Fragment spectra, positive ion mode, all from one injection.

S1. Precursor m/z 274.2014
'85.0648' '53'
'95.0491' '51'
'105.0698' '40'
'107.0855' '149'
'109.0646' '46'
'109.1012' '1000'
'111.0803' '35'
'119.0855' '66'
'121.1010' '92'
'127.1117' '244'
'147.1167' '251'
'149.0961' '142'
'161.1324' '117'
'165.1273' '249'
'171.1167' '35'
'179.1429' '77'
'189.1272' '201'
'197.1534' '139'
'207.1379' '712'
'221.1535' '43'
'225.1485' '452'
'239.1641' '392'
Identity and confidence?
The ion is C14H28NO4+. (p = 1.00). RT = 409 s

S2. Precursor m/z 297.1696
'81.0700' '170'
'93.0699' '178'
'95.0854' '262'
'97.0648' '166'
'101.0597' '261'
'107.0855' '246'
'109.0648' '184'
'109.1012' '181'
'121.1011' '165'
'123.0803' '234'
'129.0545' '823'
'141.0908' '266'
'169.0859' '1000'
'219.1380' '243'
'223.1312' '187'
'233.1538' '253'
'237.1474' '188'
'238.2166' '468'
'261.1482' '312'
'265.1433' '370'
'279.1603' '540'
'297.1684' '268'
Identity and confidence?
The ion is C16H25O5+. (p = 0.99). RT = 433 s

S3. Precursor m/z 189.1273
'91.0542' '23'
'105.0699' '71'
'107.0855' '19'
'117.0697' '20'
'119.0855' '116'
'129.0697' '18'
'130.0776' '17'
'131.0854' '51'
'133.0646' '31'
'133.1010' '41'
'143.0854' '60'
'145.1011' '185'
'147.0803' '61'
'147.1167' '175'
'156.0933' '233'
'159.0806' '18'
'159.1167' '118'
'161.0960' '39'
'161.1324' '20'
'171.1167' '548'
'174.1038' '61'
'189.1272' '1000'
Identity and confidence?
The ion is C13H17O+. (p = 1.00). RT = 434 s

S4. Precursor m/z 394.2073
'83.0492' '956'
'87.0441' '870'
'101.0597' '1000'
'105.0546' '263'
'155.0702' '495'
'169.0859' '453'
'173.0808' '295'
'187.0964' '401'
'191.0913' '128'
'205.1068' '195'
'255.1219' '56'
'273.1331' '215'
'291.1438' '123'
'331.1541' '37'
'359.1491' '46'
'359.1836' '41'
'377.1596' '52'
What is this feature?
Likely formula C17H28O9 ([M+NH4]+, ion C17H32NO9+). Class: Carboxylic acids and derivatives. (p = 1.00). RT = 414 s.
Candidates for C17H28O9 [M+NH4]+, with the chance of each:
  CCC(O)CC(=O)OC(C)CC(=O)OC(C)CC(=O)OC(C)CC(=O)O (in silico) (0.09)
  COC(=O)CC(C)OC(=O)CC(C)OC(=O)CC(C)OC(=O)CC(C)O (in silico) (0.03)
  not listed (0.88)

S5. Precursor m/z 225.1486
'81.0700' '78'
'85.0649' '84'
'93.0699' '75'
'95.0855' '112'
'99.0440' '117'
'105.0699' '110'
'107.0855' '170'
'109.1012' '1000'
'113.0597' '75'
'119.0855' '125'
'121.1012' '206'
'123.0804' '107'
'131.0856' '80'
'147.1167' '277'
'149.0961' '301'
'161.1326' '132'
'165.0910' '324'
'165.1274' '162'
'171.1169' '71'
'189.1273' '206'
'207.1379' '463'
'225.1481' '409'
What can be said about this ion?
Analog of 7-methylidene-10-oxo-4-propan-2-ylundec-5-enoic acid (C=C(C=CC(CCC(=O)O)C(C)C)CCC(C)=O); mass difference -28.0313, -C2H4. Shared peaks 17, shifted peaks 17. So [M+H]+ of C13H20O3. The link is tentative. RT = 428 s

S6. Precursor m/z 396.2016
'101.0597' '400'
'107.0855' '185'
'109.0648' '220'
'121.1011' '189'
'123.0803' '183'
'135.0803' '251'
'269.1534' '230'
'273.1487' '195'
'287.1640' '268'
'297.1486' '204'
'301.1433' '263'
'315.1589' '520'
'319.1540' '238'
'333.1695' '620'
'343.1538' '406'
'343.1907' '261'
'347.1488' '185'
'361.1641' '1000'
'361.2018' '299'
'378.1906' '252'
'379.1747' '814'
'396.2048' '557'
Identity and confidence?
No confident match or formula. RT = 431 s

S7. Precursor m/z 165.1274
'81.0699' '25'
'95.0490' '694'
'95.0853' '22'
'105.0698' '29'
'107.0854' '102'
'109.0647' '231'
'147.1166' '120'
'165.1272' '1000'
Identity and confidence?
The ion is C11H17O+. (p = 1.00). RT = 425 s

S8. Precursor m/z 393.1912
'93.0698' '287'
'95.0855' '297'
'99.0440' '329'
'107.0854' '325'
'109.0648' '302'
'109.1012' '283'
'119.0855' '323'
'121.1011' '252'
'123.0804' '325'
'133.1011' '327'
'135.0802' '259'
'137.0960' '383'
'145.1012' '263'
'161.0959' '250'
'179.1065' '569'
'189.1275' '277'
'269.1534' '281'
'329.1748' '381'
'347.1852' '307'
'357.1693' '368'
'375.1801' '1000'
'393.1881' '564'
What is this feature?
No confident match or formula. RT = 423 s

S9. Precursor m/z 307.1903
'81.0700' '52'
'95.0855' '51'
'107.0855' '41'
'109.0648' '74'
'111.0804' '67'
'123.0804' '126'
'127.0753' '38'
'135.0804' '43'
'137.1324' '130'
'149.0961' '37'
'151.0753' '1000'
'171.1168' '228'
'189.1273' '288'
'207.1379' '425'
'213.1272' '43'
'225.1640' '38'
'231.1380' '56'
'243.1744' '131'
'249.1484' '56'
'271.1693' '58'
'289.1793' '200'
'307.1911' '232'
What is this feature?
The ion is C18H27O4+. (p = 1.00). RT = 428 s

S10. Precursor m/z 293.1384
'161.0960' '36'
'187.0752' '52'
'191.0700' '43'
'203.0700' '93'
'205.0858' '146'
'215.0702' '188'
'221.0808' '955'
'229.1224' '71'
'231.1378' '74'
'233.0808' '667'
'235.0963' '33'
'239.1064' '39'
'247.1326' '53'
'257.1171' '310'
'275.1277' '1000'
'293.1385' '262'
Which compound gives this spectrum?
Likely formula C16H20O5 ([M+H]+, ion C16H21O5+). (p = 0.80). RT = 409 s

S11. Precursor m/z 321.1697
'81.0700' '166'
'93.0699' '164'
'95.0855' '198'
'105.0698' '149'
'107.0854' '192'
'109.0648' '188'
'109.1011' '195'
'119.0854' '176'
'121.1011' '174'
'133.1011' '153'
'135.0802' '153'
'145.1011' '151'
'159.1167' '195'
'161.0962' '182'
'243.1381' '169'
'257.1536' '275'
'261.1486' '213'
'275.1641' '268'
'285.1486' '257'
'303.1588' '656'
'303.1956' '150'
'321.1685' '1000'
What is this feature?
Likely formula C18H24O5 ([M+H]+, ion C18H25O5+). (p = 0.89). RT = 427 s

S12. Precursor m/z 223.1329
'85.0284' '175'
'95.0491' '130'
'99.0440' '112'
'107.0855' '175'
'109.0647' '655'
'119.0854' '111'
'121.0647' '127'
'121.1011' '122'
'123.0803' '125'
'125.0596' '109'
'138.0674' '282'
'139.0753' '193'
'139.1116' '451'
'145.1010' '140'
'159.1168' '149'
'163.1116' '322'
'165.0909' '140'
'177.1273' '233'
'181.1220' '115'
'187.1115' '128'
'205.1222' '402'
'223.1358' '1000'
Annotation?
The ion is C13H19O3+. (p = 1.00). RT = 424 s

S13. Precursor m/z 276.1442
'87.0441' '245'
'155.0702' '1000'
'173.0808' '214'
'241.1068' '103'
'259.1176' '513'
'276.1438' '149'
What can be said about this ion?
The ion is C12H22NO6+. (p = 1.00). RT = 414 s

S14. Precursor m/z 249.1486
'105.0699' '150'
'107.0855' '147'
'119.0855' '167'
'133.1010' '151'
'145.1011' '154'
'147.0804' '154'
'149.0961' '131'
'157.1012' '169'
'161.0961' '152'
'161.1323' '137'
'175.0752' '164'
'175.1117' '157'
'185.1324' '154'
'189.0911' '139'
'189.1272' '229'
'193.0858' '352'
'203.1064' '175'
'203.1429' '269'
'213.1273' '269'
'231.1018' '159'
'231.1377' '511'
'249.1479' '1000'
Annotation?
The ion is C15H21O3+. (p = 1.00). RT = 426 s

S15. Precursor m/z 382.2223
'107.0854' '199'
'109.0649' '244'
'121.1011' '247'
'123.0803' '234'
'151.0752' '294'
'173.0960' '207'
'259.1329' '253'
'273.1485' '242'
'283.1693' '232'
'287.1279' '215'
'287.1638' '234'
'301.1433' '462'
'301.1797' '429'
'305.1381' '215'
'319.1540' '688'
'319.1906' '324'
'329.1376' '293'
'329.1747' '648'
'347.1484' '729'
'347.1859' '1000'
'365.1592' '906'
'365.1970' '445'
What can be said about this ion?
Likely formula C20H28O6 ([M+NH4]+, ion C20H32NO6+). (p = 0.96). RT = 414 s

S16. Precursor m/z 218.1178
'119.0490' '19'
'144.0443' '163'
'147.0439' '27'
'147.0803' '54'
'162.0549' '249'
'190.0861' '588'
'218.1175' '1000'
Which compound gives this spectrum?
Likely formula C13H15NO2 ([M+H]+, ion C13H16NO2+). (p = 0.89). RT = 419 s.
Candidates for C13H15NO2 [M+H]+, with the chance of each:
  2,4-diethoxyquinoline, CCOc1cc(OCC)c2ccccc2n1 (0.22)
  not listed (0.78)

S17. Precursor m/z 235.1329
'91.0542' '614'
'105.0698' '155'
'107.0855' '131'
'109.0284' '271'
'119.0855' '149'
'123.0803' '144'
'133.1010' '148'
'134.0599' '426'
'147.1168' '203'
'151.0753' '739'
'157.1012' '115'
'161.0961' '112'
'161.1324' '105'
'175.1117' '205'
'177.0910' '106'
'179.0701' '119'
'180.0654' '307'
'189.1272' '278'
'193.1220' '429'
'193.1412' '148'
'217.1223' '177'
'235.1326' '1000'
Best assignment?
The ion is C14H19O3+. (p = 1.00). RT = 435 s

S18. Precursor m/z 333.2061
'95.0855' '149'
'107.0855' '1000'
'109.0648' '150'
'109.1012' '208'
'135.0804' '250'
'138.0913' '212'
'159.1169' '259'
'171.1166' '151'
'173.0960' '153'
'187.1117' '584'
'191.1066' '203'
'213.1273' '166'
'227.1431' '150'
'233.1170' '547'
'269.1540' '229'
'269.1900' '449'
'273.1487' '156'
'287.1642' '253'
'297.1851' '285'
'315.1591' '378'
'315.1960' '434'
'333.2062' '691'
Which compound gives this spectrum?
The ion is C20H29O4+. (p = 1.00). RT = 415 s

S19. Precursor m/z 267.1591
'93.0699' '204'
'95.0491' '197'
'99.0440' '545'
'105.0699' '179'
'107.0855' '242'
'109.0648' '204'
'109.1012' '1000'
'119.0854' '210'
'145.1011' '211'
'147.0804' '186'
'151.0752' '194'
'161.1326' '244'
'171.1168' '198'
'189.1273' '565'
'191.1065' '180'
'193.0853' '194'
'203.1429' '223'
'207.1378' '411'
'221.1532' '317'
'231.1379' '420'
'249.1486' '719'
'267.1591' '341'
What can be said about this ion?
The ion is C15H23O4+. (p = 1.00). RT = 411 s

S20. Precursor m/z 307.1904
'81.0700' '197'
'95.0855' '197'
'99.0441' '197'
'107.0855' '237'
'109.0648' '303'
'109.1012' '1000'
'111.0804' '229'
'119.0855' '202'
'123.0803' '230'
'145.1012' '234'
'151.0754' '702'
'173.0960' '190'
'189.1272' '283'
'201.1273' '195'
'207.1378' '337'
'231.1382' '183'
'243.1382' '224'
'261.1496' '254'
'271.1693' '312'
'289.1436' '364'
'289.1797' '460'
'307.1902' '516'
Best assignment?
The ion is C18H27O4+. (p = 0.99). RT = 408 s

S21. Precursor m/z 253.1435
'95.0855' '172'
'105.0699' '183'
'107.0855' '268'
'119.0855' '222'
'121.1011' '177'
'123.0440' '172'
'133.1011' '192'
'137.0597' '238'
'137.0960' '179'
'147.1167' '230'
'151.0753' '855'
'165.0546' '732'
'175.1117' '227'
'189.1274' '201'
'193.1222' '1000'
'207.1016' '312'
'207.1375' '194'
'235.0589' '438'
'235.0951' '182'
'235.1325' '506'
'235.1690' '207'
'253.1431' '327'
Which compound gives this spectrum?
Likely formula C14H20O4 ([M+H]+, ion C14H21O4+). (p = 0.78). RT = 415 s

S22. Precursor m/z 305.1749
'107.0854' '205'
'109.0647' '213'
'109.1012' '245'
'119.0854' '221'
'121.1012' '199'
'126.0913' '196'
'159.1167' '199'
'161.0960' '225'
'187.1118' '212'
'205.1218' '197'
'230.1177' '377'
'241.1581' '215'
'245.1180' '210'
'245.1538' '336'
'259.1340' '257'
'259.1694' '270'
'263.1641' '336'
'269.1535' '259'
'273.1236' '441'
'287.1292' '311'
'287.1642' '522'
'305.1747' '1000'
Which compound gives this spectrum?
The ion is C18H25O4+. (p = 0.99). RT = 410 s.
Candidates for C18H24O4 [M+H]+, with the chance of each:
  C=C1CCC(C2CC(=O)OC2=O)C(=O)CCC2C1CC2(C)C (0.20)
  CC1CCC2C3=C1C(=O)OC3(O)C1(C)CC(=O)CC1CC2C (0.07)
  C=CCC1=C(C)C(O)(C=CC(C)=CC(=O)O)C(C)(C)CC1=O (0.05)
  not listed (0.68)

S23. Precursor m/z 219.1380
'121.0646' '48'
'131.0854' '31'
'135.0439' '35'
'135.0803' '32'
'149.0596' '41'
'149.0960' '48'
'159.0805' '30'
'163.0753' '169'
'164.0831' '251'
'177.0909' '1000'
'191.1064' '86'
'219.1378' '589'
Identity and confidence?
The ion is C14H19O2+. (p = 0.99). RT = 413 s

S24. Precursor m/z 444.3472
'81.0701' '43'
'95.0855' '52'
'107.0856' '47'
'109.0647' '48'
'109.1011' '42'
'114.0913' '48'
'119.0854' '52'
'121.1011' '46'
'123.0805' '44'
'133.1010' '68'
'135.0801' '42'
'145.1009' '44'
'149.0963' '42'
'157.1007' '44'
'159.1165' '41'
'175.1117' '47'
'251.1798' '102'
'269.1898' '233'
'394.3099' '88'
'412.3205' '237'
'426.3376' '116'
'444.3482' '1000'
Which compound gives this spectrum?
The ion is C28H46NO3+. Class: Steroids and steroid derivatives. (p = 0.99). RT = 432 s

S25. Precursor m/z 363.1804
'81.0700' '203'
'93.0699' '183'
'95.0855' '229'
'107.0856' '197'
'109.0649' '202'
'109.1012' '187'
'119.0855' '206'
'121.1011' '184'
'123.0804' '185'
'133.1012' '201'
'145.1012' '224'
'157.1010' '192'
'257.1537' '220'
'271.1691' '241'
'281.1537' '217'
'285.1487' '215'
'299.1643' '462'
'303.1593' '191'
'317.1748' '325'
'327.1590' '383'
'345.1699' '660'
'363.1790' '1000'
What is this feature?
Likely formula C20H26O6 ([M+H]+, ion C20H27O6+). (p = 0.91). RT = 410 s

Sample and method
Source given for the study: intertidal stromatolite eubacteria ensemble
Mass spectrometer: Q Exactive
Preparation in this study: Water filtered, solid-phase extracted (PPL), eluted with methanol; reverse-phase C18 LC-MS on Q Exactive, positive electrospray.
Run details: material: pool water (dissolved organic matter); site: S3; setting: stromatolite barrage pool; method: C18 reverse phase, positive ESI, Q Exactive
Data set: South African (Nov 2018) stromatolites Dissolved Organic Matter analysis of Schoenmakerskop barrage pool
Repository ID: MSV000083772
